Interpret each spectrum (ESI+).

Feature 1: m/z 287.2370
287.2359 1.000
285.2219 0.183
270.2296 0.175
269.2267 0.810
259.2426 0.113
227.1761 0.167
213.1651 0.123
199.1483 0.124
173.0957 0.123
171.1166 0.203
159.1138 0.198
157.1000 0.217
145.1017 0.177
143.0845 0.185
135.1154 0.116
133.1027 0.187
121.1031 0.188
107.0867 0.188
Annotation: The ion is C20H31O+. Retention 341 s.
Fragment ions: m/z 107.0867 C8H11+; m/z 133.1027 C10H13+; m/z 135.1154 C10H15+; m/z 143.0845 C11H11+; m/z 145.1017 C11H13+; m/z 157.1000 C12H13+; m/z 171.1166 C13H15+; m/z 173.0957 C12H13O+; m/z 199.1483 C15H19+; m/z 213.1651 C16H21+; m/z 259.2426 C19H31+; m/z 269.2267 C20H29+; m/z 287.2359 C20H31O+ precursor

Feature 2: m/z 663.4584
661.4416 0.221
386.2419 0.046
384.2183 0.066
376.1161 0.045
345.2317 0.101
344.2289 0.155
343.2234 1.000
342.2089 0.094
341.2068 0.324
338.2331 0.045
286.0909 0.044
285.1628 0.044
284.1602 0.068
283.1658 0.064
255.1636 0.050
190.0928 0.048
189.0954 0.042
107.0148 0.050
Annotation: The ion is C40H64NaO6+. Retention 376 s.

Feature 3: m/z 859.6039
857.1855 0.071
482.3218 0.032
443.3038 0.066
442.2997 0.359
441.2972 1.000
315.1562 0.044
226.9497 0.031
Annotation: The ion is C52H84NaO8+. Class: Benzene and substituted derivatives. Retention 643 s.

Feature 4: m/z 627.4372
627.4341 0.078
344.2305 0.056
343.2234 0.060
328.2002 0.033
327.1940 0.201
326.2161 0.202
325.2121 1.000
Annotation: The ion is C40H60NaO4+. Retention 435 s.
Fragment ions: m/z 325.2121 C20H30NaO2+; m/z 627.4341 C40H60NaO4+ precursor

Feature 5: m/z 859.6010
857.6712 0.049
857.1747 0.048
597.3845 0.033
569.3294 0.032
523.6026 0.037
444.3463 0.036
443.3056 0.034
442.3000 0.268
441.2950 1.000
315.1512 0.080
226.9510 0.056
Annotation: The ion is C52H84NaO8+. Class: Benzene and substituted derivatives. Retention 642 s.

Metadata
Source: Cyanobacteria
Instrument: maXis
Preparation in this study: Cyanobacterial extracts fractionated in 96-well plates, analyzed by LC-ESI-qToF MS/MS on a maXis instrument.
This injection: method: LC-ESI-qToF MS/MS, maXis
Data set: Cyanobacteria
